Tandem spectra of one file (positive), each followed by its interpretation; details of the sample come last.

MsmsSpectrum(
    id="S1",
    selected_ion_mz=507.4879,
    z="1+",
    peak_list={254.247: (100, "C16H32NO+"), 219.211: (49, "C16H27+"), 237.221: (37, "C16H29O+"), 255.251: 18, 149.133: (16, "C11H17+"), 135.117: (13, "C10H15+"), 114.092: (11, "C6H12NO+"), 163.147: (10, "C12H19+"), 220.213: 9, 109.102: (8, "C8H13+"), 125.096: (8, "C8H13O+"), 128.107: (8, "C7H14NO+"), 153.127: (8, "C10H17O+"), 121.102: (8, "C9H13+"), 156.138: (8, "C9H18NO+"), 139.112: (8, "C9H15O+"), 97.102: (7, "C7H13+"), 111.116: (7, "C8H15+"), 142.123: (7, "C8H16NO+"), 100.078: 7, 111.081: (7, "C7H11O+"), 107.087: (5, "C8H11+"), 177.164: (5, "C13H21+"), 238.221: 5, 123.117: (5, "C9H15+"), 212.237: (5, "C14H30N+"), 95.086: (5, "C7H11+"), 137.132: (5, "C10H17+")}
)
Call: Composition C32H63N2O2+; not identified further. Confidence 0.91. RT 400 s.

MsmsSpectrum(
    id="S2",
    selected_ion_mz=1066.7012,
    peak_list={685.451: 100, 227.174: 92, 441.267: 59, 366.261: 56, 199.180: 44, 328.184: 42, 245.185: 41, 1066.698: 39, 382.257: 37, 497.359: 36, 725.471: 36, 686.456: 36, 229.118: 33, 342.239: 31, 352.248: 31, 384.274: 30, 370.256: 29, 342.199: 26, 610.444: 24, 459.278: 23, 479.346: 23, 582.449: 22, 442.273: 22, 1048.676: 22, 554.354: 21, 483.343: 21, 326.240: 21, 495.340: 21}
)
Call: No annotation. RT 409 s.

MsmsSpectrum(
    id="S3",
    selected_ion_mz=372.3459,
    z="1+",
    peak_list={311.294: (100, "C20H39O2+ (loss of C2H7NO)"), 312.293: (21, "C19H38NO2+ (loss of C3H8O)"), 106.087: (18, "C4H12NO2+"), 324.330: (7, "C21H42NO+ (loss of CH4O2)"), 325.335: 5, 334.263: 4, 285.009: 3, 355.312: 3, 253.253: 3, 111.112: 3, 137.126: 3, 97.104: 3, 247.946: 2, 124.088: 2, 226.163: 2, 135.104: 2, 345.099: 2, 325.302: 2, 168.147: 2, 147.121: 2, 193.097: 2, 268.976: 2}
)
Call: C22H46NO3+; most likely C22H45NO3 as [M+H]+. No structure assigned. Confidence 0.92. RT 411 s.
Candidates for C22H45NO3 [M+H]+, with the chance of each: 0.07 N,N-bis(2-hydroxyethyl)octadecanamide, CCCCCCCCCCCCCCCCCC(=O)N(CCO)CCO; 0.06 2-(2-aminoethoxy)ethyl octadecanoate, CCCCCCCCCCCCCCCCCC(=O)OCCOCCN; 0.04 2-(2-hydroxyethylamino)ethyl octadecanoate, CCCCCCCCCCCCCCCCCC(=O)OCCNCCO; 0.83 none of these

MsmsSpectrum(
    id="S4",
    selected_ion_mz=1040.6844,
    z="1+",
    peak_list={469.327: 100, 356.242: 81, 441.270: 76, 227.175: (70, "C12H23N2O2+"), 685.450: 63, 582.411: 62, 328.186: 55, 1040.690: 51, 229.118: (49, "C10H17N2O4+"), 199.181: (40, "C11H23N2O+"), 342.202: 37, 1038.684: 34, 352.246: 34, 245.185: 29, 243.135: 29, 583.414: 26, 442.271: 25, 459.284: 25, 701.441: 24, 797.463: 23, 686.458: 23, 470.328: 22, 360.214: 20, 554.357: 20, 428.201: 19, 338.226: (19, "C21H28N3O+"), 357.244: 18, 455.291: 18}
)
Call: C52H94N7O14+; most likely C52H93N7O14 as [M+H]+. No structure assigned. Confidence 0.93. RT 414 s.
Candidates for C52H93N7O14 [M+H]+, with the chance of each: 0.09 CC(C)CCCCCCCCC(O)CC(=O)NC(CCC(=O)O)C(=O)NC(CC(C)C)C(=O)NC(CC(C)C)C(=O)NC(C(=O)NC(CC(=O)O)C(=O)NC(CC(C)C)C(=O)NC(CC(C)C)C(=O)O)C(C)C; 0.08 Gageostatin A, CCC(C)CCCCCCCC(O)CC(=O)NC(CCC(=O)O)C(=O)NC(CC(C)C)C(=O)NC(CC(C)C)C(=O)NC(C(=O)NC(CC(=O)O)C(=O)NC(CC(C)C)C(=O)NC(CC(C)C)C(=O)O)C(C)C; 0.07 CCCCCCCCCCCC(O)CC(=O)NC(CCC(=O)O)C(=O)NC(CC(C)C)C(=O)NC(CC(C)C)C(=O)NC(C(=O)NC(CC(=O)O)C(=O)NC(CC(C)C)C(=O)NC(CC(C)C)C(=O)O)C(C)C; 0.76 none of these

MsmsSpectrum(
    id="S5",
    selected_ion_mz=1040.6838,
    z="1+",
    peak_list={441.270: 100, 356.242: 96, 227.175: 91, 1040.689: 83, 328.186: 80, 1038.681: 76, 685.450: 75, 469.329: 67, 229.119: 61, 199.181: (49, "C11H23N2O+"), 342.203: 48, 201.122: 47, 701.447: 43, 245.185: 36, 352.245: 36, 582.411: 35, 455.297: 34, 686.453: 31, 470.330: 29, 366.268: 28, 487.334: 28, 465.294: 26, 338.230: 26, 572.366: 26, 360.210: 25, 459.282: 25, 352.211: 25, 326.244: (25, "C17H32N3O3+")}
)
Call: C52H94N7O14+; most likely C52H93N7O14 as [M+H]+. No structure assigned. Confidence 0.91. RT 415 s.
Candidates for C52H93N7O14 [M+H]+, with the chance of each: 0.09 CC(C)CCCCCCCCC(O)CC(=O)NC(CCC(=O)O)C(=O)NC(CC(C)C)C(=O)NC(CC(C)C)C(=O)NC(C(=O)NC(CC(=O)O)C(=O)NC(CC(C)C)C(=O)NC(CC(C)C)C(=O)O)C(C)C; 0.08 Gageostatin A, CCC(C)CCCCCCCC(O)CC(=O)NC(CCC(=O)O)C(=O)NC(CC(C)C)C(=O)NC(CC(C)C)C(=O)NC(C(=O)NC(CC(=O)O)C(=O)NC(CC(C)C)C(=O)NC(CC(C)C)C(=O)O)C(C)C; 0.07 CCCCCCCCCCCC(O)CC(=O)NC(CCC(=O)O)C(=O)NC(CC(C)C)C(=O)NC(CC(C)C)C(=O)NC(C(=O)NC(CC(=O)O)C(=O)NC(CC(C)C)C(=O)NC(CC(C)C)C(=O)O)C(C)C; 0.76 none of these

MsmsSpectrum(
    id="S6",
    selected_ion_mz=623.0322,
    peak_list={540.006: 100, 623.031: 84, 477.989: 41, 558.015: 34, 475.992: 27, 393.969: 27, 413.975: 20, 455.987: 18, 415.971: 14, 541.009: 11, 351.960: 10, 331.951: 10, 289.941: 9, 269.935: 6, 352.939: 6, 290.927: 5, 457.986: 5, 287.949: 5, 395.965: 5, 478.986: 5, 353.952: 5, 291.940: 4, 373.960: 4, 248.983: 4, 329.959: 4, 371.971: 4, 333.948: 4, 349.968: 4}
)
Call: No confident match or formula. RT 477 s.

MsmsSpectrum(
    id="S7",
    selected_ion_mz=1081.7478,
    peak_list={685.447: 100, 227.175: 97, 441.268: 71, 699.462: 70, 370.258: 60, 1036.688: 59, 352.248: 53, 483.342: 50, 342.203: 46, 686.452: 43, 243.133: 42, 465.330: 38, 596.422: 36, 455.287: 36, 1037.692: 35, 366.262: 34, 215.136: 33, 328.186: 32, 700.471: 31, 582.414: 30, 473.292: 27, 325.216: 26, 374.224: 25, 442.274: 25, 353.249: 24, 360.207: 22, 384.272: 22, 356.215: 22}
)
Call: Unassigned. RT 478 s.

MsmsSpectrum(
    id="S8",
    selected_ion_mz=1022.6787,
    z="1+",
    peak_list={685.451: 100, 227.175: (78, "C12H23N2O2+"), 441.270: 73, 469.330: 60, 582.418: 54, 338.230: 51, 1022.680: (49, "precursor"), 451.311: 46, 328.187: 40, 245.185: 37, 356.245: 35, 686.456: 35, 342.198: 34, 199.183: 32, 229.120: 30, 554.350: 27, 213.161: 24, 442.268: 23, 459.288: 22, 395.262: 22, 681.471: 21, 326.242: 20, 360.216: 19, 455.286: 17, 572.369: 17, 423.255: 16, 568.368: 16, 357.243: 16}
)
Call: Level 3: C52H91N7O13 | [M+H]+ | Surfactin B or isomer | CC(C)CCCCCCCCC1CC(=O)NC(CCC(=O)O)C(=O)NC(CC(C)C)C(=O)NC(CC(C)C)C(=O)NC(C(C)C)C(=O)NC(CC(=O)O)C(=O)NC(CC(C)C)C(=O)NC(CC(C)C)C(=O)O1 The spectrum does not place double bonds or branches. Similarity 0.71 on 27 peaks. RT 490 s.

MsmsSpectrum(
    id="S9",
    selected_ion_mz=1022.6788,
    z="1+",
    peak_list={685.451: 100, 441.268: 88, 227.177: (68, "C12H23N2O2+"), 582.411: 60, 356.240: 59, 229.118: (54, "C10H17N2O4+"), 1022.680: (51, "precursor"), 338.237: 49, 199.182: (41, "C11H23N2O+"), 451.314: 41, 326.242: 38, 328.192: 38, 686.451: 38, 470.329: 35, 395.266: 31, 681.474: 31, 572.364: 30, 554.357: 28, 452.321: 27, 342.210: 26, 469.318: 25, 245.183: 25, 243.138: 24, 201.121: 22, 360.210: 21, 228.175: (20, "C16H22N+"), 586.380: 19, 213.157: 18}
)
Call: [M+H]+ of C52H91N7O13: Surfactin B, CC(C)CCCCCCCCC1CC(=O)NC(CCC(=O)O)C(=O)NC(CC(C)C)C(=O)NC(CC(C)C)C(=O)NC(C(C)C)C(=O)NC(CC(=O)O)C(=O)NC(CC(C)C)C(=O)NC(CC(C)C)C(=O)O1, or an isomer much like it. Class: Peptidomimetics. Confidence 0.92. RT 498 s.
Candidates for C52H91N7O13 [M+H]+, with the chance of each: 0.20 Surfactin B, CC(C)CCCCCCCCC1CC(=O)NC(CCC(=O)O)C(=O)NC(CC(C)C)C(=O)NC(CC(C)C)C(=O)NC(C(C)C)C(=O)NC(CC(=O)O)C(=O)NC(CC(C)C)C(=O)NC(CC(C)C)C(=O)O1; 0.14 CCC(C)C1NC(=O)C(CC(C)C)NC(=O)C(CC(=O)O)NC(=O)C(C(C)C)NC(=O)C(CC(C)C)NC(=O)C(CC(C)C)NC(=O)C(CCC(=O)O)NC(=O)CC(CCCCCCCCC(C)C)OC1=O; 0.06 Surfactin, CCCCCCCCCCCC1CC(=O)NC(CCC(=O)O)C(=O)NC(CC(C)C)C(=O)NC(CC(C)C)C(=O)NC(C(C)C)C(=O)NC(CC(=O)O)C(=O)NC(CC(C)C)C(=O)NC(CC(C)C)C(=O)O1; 0.04 COC(=O)CC1NC(=O)C(C(C)C)NC(=O)C(CC(C)C)NC(=O)C(CC(C)C)NC(=O)C(CCC(=O)O)NC(=O)CC(CCCCCCCCC(C)C)OC(=O)C(C(C)C)NC(=O)C(CC(C)C)NC1=O; 0.03 CCC(C)CCCCCCCC1CC(=O)NC(CCC(=O)O)C(=O)NC(CC(C)C)C(=O)NC(CC(C)C)C(=O)NC(C(C)C)C(=O)NC(CC(=O)O)C(=O)NC(CC(C)C)C(=O)NC(CC(C)C)C(=O)O1; 0.53 none of these

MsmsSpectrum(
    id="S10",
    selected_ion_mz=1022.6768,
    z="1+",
    peak_list={685.450: 100, 441.275: 82, 227.172: 59, 686.448: 55, 1022.690: (50, "precursor"), 338.233: 45, 328.182: 44, 342.202: 41, 469.326: 38, 229.118: 37, 451.314: 36, 582.411: 34, 245.184: 34, 356.248: 32, 681.478: 28, 564.402: 26, 199.179: 26, 455.291: 24, 423.256: 22, 360.213: 21, 667.425: 21, 554.362: 21, 213.160: (20, "C11H21N2O2+"), 471.271: 20, 442.266: 19, 295.237: 19, 459.284: 18, 584.356: 16}
)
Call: [M+H]+ of C52H91N7O13: Surfactin B, CC(C)CCCCCCCCC1CC(=O)NC(CCC(=O)O)C(=O)NC(CC(C)C)C(=O)NC(CC(C)C)C(=O)NC(C(C)C)C(=O)NC(CC(=O)O)C(=O)NC(CC(C)C)C(=O)NC(CC(C)C)C(=O)O1, or an isomer much like it. Confidence 0.91. RT 502 s.
Candidates for C52H91N7O13 [M+H]+, with the chance of each: 0.20 Surfactin B, CC(C)CCCCCCCCC1CC(=O)NC(CCC(=O)O)C(=O)NC(CC(C)C)C(=O)NC(CC(C)C)C(=O)NC(C(C)C)C(=O)NC(CC(=O)O)C(=O)NC(CC(C)C)C(=O)NC(CC(C)C)C(=O)O1; 0.14 CCC(C)C1NC(=O)C(CC(C)C)NC(=O)C(CC(=O)O)NC(=O)C(C(C)C)NC(=O)C(CC(C)C)NC(=O)C(CC(C)C)NC(=O)C(CCC(=O)O)NC(=O)CC(CCCCCCCCC(C)C)OC1=O; 0.06 Surfactin, CCCCCCCCCCCC1CC(=O)NC(CCC(=O)O)C(=O)NC(CC(C)C)C(=O)NC(CC(C)C)C(=O)NC(C(C)C)C(=O)NC(CC(=O)O)C(=O)NC(CC(C)C)C(=O)NC(CC(C)C)C(=O)O1; 0.04 COC(=O)CC1NC(=O)C(C(C)C)NC(=O)C(CC(C)C)NC(=O)C(CC(C)C)NC(=O)C(CCC(=O)O)NC(=O)CC(CCCCCCCCC(C)C)OC(=O)C(C(C)C)NC(=O)C(CC(C)C)NC1=O; 0.03 CCC(C)CCCCCCCC1CC(=O)NC(CCC(=O)O)C(=O)NC(CC(C)C)C(=O)NC(CC(C)C)C(=O)NC(C(C)C)C(=O)NC(CC(=O)O)C(=O)NC(CC(C)C)C(=O)NC(CC(C)C)C(=O)O1; 0.53 none of these

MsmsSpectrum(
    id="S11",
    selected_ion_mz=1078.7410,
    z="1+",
    peak_list={699.466: 100, 511.375: 56, 380.278: 55, 398.288: 51, 243.134: (43, "C11H19N2O4+"), 700.469: 40, 227.175: (39, "C12H23N2O2+"), 215.138: 37, 1078.746: (36, "precursor"), 624.458: 35, 342.201: 35, 493.364: 32, 374.228: 30, 455.286: 28, 356.218: 25, 229.118: (23, "C10H17N2O4+"), 245.187: (22, "C12H25N2O3+"), 723.527: 19, 512.377: 18, 568.373: 18, 326.244: (17, "C17H32N3O3+"), 625.461: 17, 473.298: 16, 606.449: 16, 199.179: 16, 586.382: 14, 381.282: 14, 753.508: 14}
)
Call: C56H100N7O13+; most likely C56H99N7O13 as [M+H]+. No structure assigned. Confidence 0.93. RT 516 s.

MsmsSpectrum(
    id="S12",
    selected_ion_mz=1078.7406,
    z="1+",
    peak_list={699.464: 100, 511.377: 72, 380.278: 70, 243.134: 64, 398.291: 56, 700.472: 56, 227.176: (48, "C12H23N2O2+"), 215.140: (45, "C10H19N2O3+"), 356.220: 43, 342.201: 42, 1078.743: (41, "precursor"), 374.228: 41, 624.461: 38, 493.361: 35, 455.287: 32, 245.184: 32, 199.182: (25, "C11H23N2O+"), 229.120: 25, 512.378: 23, 586.380: 23, 568.369: 22, 723.526: 20, 381.282: 19, 473.297: 18, 606.449: 17, 469.304: 17, 625.461: 17, 326.242: (17, "C12H32N5O5+")}
)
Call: C56H100N7O13+; most likely C56H99N7O13 as [M+H]+. No structure assigned. Confidence 0.93. RT 519 s.

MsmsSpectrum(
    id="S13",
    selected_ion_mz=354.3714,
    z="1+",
    peak_list={354.372: (100, "precursor"), 256.263: (40, "C16H34NO+ (loss of C7H14)"), 257.265: 10, 284.292: 7, 352.356: 6, 102.091: (5, "C5H12NO+"), 114.128: (3, "C7H16N+"), 200.201: (2, "C12H26NO+"), 186.186: 1, 158.156: 1, 100.078: 1, 172.166: 1, 214.211: 1, 173.168: 1, 285.291: 1, 135.120: 1, 130.118: 1, 137.131: 1}
)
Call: C23H48NO+; most likely C23H47NO as [M+H]+. No structure assigned. Confidence 0.96. RT 521 s.
Candidates for C23H47NO [M+H]+, with the chance of each: 0.49 N-heptylhexadecanamide, CCCCCCCCCCCCCCCC(=O)NCCCCCCC; 0.51 none of these

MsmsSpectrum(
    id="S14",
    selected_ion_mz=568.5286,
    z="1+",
    peak_list={284.294: (100, "C18H38NO+"), 266.283: (91, "C18H36N+"), 504.512: (45, "C34H66NO+ (loss of CH2O2 + H2O)"), 285.298: 21, 267.286: 18, 505.519: 17, 256.263: (10, "C16H34NO+"), 522.523: (7, "C34H68NO2+ (loss of CH2O2)"), 282.276: 5, 95.087: (5, "C7H11+"), 109.102: (5, "C8H13+"), 239.237: (4, "C16H31O+"), 328.281: 4, 506.518: 4, 523.529: 3, 380.389: 3, 396.385: 3, 123.117: 3, 240.239: 2, 142.159: 2, 366.371: 2, 196.206: 2, 158.153: 2}
)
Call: C35H70NO4+; most likely C35H69NO4 as [M+H]+. No structure assigned. Confidence 0.94. RT 550 s.

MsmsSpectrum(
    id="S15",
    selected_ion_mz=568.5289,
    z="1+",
    peak_list={284.294: (100, "C18H38NO+"), 266.284: (86, "C18H36N+"), 504.512: (41, "C34H66NO+ (loss of CH2O2 + H2O)"), 267.286: 20, 285.298: 19, 505.517: 17, 256.263: (9, "C16H34NO+"), 109.102: (7, "C8H13+"), 328.282: 7, 282.277: 6, 522.531: (6, "C34H68NO2+ (loss of CH2O2)"), 239.237: (5, "C16H31O+"), 280.267: (5, "C18H34NO+"), 310.312: 4, 95.086: 4, 523.523: 3, 283.282: 3, 396.381: 3, 158.155: 3, 286.307: 3, 506.520: 3, 268.297: 3, 380.388: 2, 329.287: 2, 155.145: 2, 123.115: 2, 137.131: 2, 111.118: 2}
)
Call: C35H70NO4+; most likely C35H69NO4 as [M+H]+. No structure assigned. Class: Sphingolipids. Confidence 0.93. RT 552 s.

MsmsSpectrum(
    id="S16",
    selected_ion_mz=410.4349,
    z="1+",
    peak_list={410.433: (100, "precursor"), 256.262: (28, "C16H34NO+"), 257.264: 5, 102.092: (2, "C5H12NO+"), 142.160: (1, "C9H20N+"), 242.247: 1, 98.069: 1, 119.091: 1, 214.220: 1, 180.173: 1, 143.163: 1, 172.214: 1, 244.171: 1, 114.098: 1, 173.214: 1, 99.085: 1, 237.114: 1}
)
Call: Composition C27H56NO+; not identified further. Confidence 0.95. RT 577 s.

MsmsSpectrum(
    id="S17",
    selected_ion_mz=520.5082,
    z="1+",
    peak_list={282.277: 100, 284.295: (41, "C18H38NO+"), 264.272: (33, "C18H34N+"), 266.289: 20, 504.513: 15, 283.272: 15, 270.321: 13, 123.119: 12, 238.249: 11, 256.254: 10, 158.154: (10, "C9H20NO+"), 95.089: 10, 221.097: 10, 208.204: 9, 193.102: 8, 396.379: 8, 109.083: 8, 135.123: 7, 285.300: 7, 114.129: (7, "C7H16N+"), 177.164: (7, "C13H21+"), 201.004: 7, 98.096: (6, "C6H12N+"), 113.064: 6, 470.398: 6, 109.103: (6, "C8H13+"), 193.191: 6, 226.142: 6}
)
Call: Level 3: Cer 18:1;O2/16:0 | C34H67NO3 | [M+H-H2O]+. RT 607 s.

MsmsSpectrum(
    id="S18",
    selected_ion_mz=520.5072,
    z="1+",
    peak_list={282.278: (100, "C18H36NO+"), 264.269: (30, "C18H34N+"), 283.278: 19, 266.286: (16, "C18H36N+"), 268.290: 12, 284.291: 11, 96.061: 10, 170.150: 9, 265.271: 9, 256.259: 9, 280.254: 8, 235.127: 7, 97.105: 7, 95.088: 7, 517.838: 7, 121.099: 6, 298.350: (6, "C20H44N+"), 356.142: 6, 198.196: 6, 239.216: 6, 445.948: 6, 109.102: (6, "C8H13+"), 97.067: 6, 184.983: 6, 282.209: 6, 165.083: 6, 110.106: 6, 218.954: 6}
)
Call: Fragments are those of a ceramide. Mass fits Cer 18:1;O2/16:0, C34H67NO3, as [M+H-H2O]+. RT 611 s.

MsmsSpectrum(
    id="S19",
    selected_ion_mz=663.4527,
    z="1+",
    peak_list={495.264: (100, "C30H40O4P+"), 551.326: (51, "C34H48O4P+"), 439.202: (38, "C26H32O4P+"), 496.267: 33, 607.388: (19, "C38H56O4P+ (loss of C4H8)"), 552.330: 17, 383.139: (9, "C22H24O4P+"), 440.203: 9, 608.394: 8, 497.273: 6, 663.453: (5, "precursor"), 553.333: 4, 609.391: 3, 384.144: 2}
)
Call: Neutral formula C42H63O4P ([M+H]+); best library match Tris(2,4-di-tert-butylphenyl)phosphate, SMILES C(C)(C)(C)c1ccc(OP(=O)(Oc2ccc(C(C)(C)C)cc2C(C)(C)C)Oc2ccc(C(C)(C)C)cc2C(C)(C)C)c(C(C)(C)C)c1. RT 614 s.

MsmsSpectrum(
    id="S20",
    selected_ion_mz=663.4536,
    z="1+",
    peak_list={495.265: (100, "C30H40O4P+"), 551.328: (55, "C34H48O4P+"), 439.202: (37, "C26H32O4P+"), 496.269: 32, 607.391: (23, "C38H56O4P+ (loss of C4H8)"), 552.331: 19, 383.141: (9, "C22H24O4P+"), 440.206: 9, 608.393: 8, 663.454: (6, "precursor"), 497.272: 5, 553.337: 4}
)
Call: Neutral formula C42H63O4P ([M+H]+); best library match Tris(2,4-di-tert-butylphenyl)phosphate, SMILES CC(C)(C)c1ccc(OP(=O)(Oc2ccc(C(C)(C)C)cc2C(C)(C)C)Oc2ccc(C(C)(C)C)cc2C(C)(C)C)c(C(C)(C)C)c1. RT 615 s.

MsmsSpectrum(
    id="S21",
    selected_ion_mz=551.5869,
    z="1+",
    peak_list={506.528: (100, "C34H68NO+ (loss of C2H7N)"), 268.299: (85, "C18H38N+"), 507.535: 36, 269.304: 18, 256.265: (18, "C16H34NO+"), 508.532: 10, 257.264: 6, 239.236: (6, "C16H31O+"), 506.460: 5, 170.186: 5, 268.262: 3, 507.280: 3, 507.458: 3, 97.101: 3, 203.080: 3, 95.086: 3, 303.150: 2, 226.251: 2, 227.126: 2, 187.152: 2, 113.132: 2, 123.015: 2, 156.177: 2, 408.421: 2, 184.205: 2, 209.073: 2, 266.284: 2}
)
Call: C36H75N2O+; most likely C36H74N2O as [M+H]+. No structure assigned. Confidence 0.91. RT 692 s.
Candidates for C36H74N2O [M+H]+, with the chance of each: 0.10 N-[18-(ethylamino)octadecyl]hexadecanamide, CCCCCCCCCCCCCCCC(=O)NCCCCCCCCCCCCCCCCCCNCC; 0.90 none of these

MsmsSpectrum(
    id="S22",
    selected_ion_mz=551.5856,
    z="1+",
    peak_list={506.532: (100, "C34H68NO+ (loss of C2H7N)"), 268.299: (96, "C18H38N+"), 507.528: (34, "C33H67N2O+ (loss of C3H8)"), 269.299: 19, 256.264: (11, "C16H34NO+"), 239.237: (10, "C16H31O+"), 508.534: 6, 95.084: 5, 198.222: (4, "C13H28N+"), 270.330: 4, 506.425: 4, 123.115: 3, 184.201: 3, 123.041: 3, 257.262: 3, 170.192: 3, 142.158: 3, 423.435: 3, 125.141: 3, 156.176: 2, 509.532: 2, 507.454: 2, 240.221: 2, 109.097: 2, 97.105: 2, 151.146: 2, 251.158: 2}
)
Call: C36H75N2O+; most likely C36H74N2O as [M+H]+. No structure assigned. Confidence 0.91. RT 694 s.
Candidates for C36H74N2O [M+H]+, with the chance of each: 0.10 N-[18-(ethylamino)octadecyl]hexadecanamide, CCCCCCCCCCCCCCCC(=O)NCCCCCCCCCCCCCCCCCCNCC; 0.90 none of these

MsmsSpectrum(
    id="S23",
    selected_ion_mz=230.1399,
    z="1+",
    peak_list={230.140: (100, "precursor"), 124.087: (39, "C6H10N3+"), 148.089: (22, "C8H10N3+ (loss of C4H6N2)"), 149.081: (22, "C7H9N4+ (loss of C5H7N)"), 107.061: (19, "C6H7N2+"), 189.113: (15, "C10H13N4+ (loss of C2H3N)"), 150.959: 7, 172.092: 6, 150.084: 5, 213.116: (4, "C12H13N4+ (loss of NH3)"), 190.108: (3, "C9H12N5+ (loss of C3H4)"), 140.055: 2, 149.968: 2, 104.956: 2, 171.094: (2, "C11H11N2+ (loss of CH5N3)"), 204.085: 2, 181.973: 2, 208.890: 2, 121.082: 2, 131.051: 2, 125.082: (2, "C5H9N4+"), 166.958: 2, 125.063: 2, 148.050: 2, 192.875: 2, 121.973: 2}
)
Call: Composition C12H16N5+; not identified further. Confidence 1.00. RT 738 s.

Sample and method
Species: Bacillus subtilis
MS platform: maXis
Run type: standard
Strain: EA-CB0015
Dataset: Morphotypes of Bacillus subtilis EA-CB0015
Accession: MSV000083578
